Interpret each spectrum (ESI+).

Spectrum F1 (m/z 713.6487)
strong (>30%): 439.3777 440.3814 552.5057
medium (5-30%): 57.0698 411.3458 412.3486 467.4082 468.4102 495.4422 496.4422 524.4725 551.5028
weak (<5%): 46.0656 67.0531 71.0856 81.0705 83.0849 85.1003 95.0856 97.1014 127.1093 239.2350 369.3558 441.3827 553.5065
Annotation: No annotation.

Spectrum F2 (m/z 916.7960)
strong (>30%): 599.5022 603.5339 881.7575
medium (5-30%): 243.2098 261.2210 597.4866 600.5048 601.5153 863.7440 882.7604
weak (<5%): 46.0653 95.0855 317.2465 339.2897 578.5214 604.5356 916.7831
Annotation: Tentative composition C57H106NO7+.
Peak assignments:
881.7575 C57H101O6+ loss of H2O + NH3
863.7440 C57H99O5+ loss of 2 H2O + NH3
603.5339 C39H71O4+
599.5022 C39H67O4+
339.2897 C21H39O3+
261.2210 C18H29O+
243.2098 C18H27+

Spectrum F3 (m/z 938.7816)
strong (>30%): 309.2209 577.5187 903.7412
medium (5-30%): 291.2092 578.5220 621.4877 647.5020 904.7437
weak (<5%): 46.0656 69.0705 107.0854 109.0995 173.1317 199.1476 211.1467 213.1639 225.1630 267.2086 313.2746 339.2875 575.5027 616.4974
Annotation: No annotation.

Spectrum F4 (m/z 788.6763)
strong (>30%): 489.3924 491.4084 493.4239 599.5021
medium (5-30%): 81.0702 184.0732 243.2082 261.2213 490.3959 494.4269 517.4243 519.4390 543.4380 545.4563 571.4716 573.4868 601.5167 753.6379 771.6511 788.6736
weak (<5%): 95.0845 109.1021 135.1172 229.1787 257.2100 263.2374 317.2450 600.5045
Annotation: Level 3: TG 46:4 | C49H86O6 | [M+NH4]+.
Peak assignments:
788.6736 C49H90NO6+ (precursor)
771.6511 C49H87O6+ loss of NH3
753.6379 C49H85O5+ loss of H2O + NH3
601.5167 C39H69O4+
599.5021 C39H67O4+
573.4868 C37H65O4+
571.4716 C37H63O4+
545.4563 C35H61O4+
543.4380 C35H59O4+
519.4390 C33H59O4+
517.4243 C33H57O4+
493.4239 C31H57O4+
491.4084 C31H55O4+
489.3924 C31H53O4+
263.2374 C18H31O+
261.2213 C18H29O+
95.0845 C7H11+
81.0702 C6H9+

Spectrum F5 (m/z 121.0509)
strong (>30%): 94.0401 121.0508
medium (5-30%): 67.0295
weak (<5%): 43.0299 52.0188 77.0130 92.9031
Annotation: [M+H]+ of Purine (C5H4N4); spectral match. c1ncc2nc[nH]c2n1. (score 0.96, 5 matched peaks).
Peak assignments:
121.0508 C5H5N4+ (precursor)
94.0401 C4H4N3+ loss of HCN
77.0130 C4HN2+ loss of CH4N2
67.0295 C3H3N2+ loss of C2H2N2
52.0188 C3H2N+ loss of C2H3N3

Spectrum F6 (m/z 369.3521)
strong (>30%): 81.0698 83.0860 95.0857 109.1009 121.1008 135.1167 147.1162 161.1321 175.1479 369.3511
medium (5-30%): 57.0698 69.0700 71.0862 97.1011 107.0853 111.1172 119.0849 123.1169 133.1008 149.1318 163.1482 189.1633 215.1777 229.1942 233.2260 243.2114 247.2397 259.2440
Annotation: The ion is C27H45+. Likely class: Steroids and steroid derivatives.
Peak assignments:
369.3511 C27H45+ (precursor)
243.2114 C18H27+
233.2260 C17H29+
229.1942 C17H25+
189.1633 C14H21+
175.1479 C13H19+
163.1482 C12H19+
161.1321 C12H17+
149.1318 C11H17+
147.1162 C11H15+
135.1167 C10H15+
133.1008 C10H13+
123.1169 C9H15+
121.1008 C9H13+
119.0849 C9H11+
111.1172 C8H15+
109.1009 C8H13+
107.0853 C8H11+
97.1011 C7H13+
95.0857 C7H11+
83.0860 C6H11+
81.0698 C6H9+
71.0862 C5H11+
69.0700 C5H9+
57.0698 C4H9+

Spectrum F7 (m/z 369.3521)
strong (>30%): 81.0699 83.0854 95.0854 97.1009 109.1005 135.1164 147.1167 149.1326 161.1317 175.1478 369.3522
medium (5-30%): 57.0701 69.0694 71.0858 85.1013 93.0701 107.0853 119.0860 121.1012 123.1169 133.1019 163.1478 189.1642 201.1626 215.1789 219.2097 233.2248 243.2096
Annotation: The ion is C27H45+.
Peak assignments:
369.3522 C27H45+ (precursor)
243.2096 C18H27+
219.2097 C16H27+
215.1789 C16H23+
201.1626 C15H21+
189.1642 C14H21+
175.1478 C13H19+
163.1478 C12H19+
161.1317 C12H17+
149.1326 C11H17+
147.1167 C11H15+
135.1164 C10H15+
133.1019 C10H13+
123.1169 C9H15+
121.1012 C9H13+
119.0860 C9H11+
109.1005 C8H13+
107.0853 C8H11+
97.1009 C7H13+
95.0854 C7H11+
93.0701 C7H9+
85.1013 C6H13+
83.0854 C6H11+
81.0699 C6H9+
71.0858 C5H11+
69.0694 C5H9+
57.0701 C4H9+

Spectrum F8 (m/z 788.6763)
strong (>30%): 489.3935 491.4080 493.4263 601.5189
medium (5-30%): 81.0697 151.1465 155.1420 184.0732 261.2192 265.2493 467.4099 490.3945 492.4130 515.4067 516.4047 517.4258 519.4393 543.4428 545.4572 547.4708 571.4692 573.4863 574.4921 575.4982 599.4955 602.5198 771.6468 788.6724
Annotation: Level 3: TG 46:4 | C49H86O6 | [M+NH4]+.
Peak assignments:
788.6724 C49H90NO6+ (precursor)
771.6468 C49H87O6+ loss of NH3
601.5189 C39H69O4+
573.4863 C37H65O4+
571.4692 C37H63O4+
547.4708 C35H63O4+
545.4572 C35H61O4+
519.4393 C33H59O4+
517.4258 C33H57O4+
516.4047 C32H54NO4+
515.4067 C33H55O4+
493.4263 C31H57O4+
491.4080 C31H55O4+
489.3935 C31H53O4+
467.4099 C29H55O4+
155.1420 C10H19O+
81.0697 C6H9+

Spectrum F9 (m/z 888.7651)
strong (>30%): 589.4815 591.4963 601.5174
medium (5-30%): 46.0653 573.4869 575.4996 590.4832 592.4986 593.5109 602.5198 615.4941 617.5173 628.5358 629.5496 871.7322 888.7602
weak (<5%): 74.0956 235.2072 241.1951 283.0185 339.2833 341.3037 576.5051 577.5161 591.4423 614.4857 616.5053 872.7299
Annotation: C55H102NO7+; most likely C55H98O7 as [M+NH4]+. No structure assigned. Likely class: Glycerolipids.
Peak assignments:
888.7602 C55H102NO7+ (precursor)
629.5496 C41H73O4+
601.5174 C39H69O4+
593.5109 C37H69O5+
591.4963 C37H67O5+
589.4815 C37H65O5+
573.4869 C37H65O4+
341.3037 C21H41O3+

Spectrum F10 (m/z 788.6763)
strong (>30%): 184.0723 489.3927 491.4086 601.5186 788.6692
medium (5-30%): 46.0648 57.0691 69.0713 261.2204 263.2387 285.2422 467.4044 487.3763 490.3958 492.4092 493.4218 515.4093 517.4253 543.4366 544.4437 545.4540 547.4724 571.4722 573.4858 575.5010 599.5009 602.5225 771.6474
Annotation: Lipid: TG 46:4 (C49H86O6, [M+NH4]+).
Peak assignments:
788.6692 C49H90NO6+ (precursor)
771.6474 C49H87O6+ loss of NH3
601.5186 C39H69O4+
599.5009 C39H67O4+
575.5010 C37H67O4+
573.4858 C37H65O4+
571.4722 C37H63O4+
547.4724 C35H63O4+
545.4540 C35H61O4+
517.4253 C33H57O4+
515.4093 C33H55O4+
491.4086 C31H55O4+
489.3927 C31H53O4+
487.3763 C31H51O4+
285.2422 C17H33O3+
261.2204 C18H29O+
57.0691 C4H9+
46.0648 C2H8N+

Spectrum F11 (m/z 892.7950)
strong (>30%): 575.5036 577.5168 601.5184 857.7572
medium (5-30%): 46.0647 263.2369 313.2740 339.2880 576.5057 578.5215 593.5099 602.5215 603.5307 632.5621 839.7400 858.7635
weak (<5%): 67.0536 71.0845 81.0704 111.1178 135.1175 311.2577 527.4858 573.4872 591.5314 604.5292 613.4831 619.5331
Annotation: C55H106NO7+; most likely C55H102O7 as [M+NH4]+. No structure assigned.
Peak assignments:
857.7572 C55H101O6+ loss of H2O + NH3
632.5621 C40H74NO4+
604.5292 C38H70NO4+
577.5168 C37H69O4+
575.5036 C37H67O4+
339.2880 C21H39O3+
313.2740 C19H37O3+
263.2369 C18H31O+

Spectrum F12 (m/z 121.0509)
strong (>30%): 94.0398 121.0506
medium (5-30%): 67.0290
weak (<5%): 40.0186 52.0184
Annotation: Purine, C5H4N4, [M+H]+, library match (level 2). SMILES c1ncc2nc[nH]c2n1. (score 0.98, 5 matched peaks).
Peak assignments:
121.0506 C5H5N4+ (precursor)
94.0398 C4H4N3+ loss of HCN
67.0290 C3H3N2+ loss of C2H2N2
52.0184 C3H2N+ loss of C2H3N3
40.0186 C2H2N+ loss of C3H3N3

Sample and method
Organism: Homo sapiens
MS platform: 6545 Q-TOF LC/MS
Run details: dose: 50 uL injection
Title: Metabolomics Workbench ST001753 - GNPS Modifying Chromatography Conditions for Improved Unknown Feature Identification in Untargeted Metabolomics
Keywords: GNPS
Accession: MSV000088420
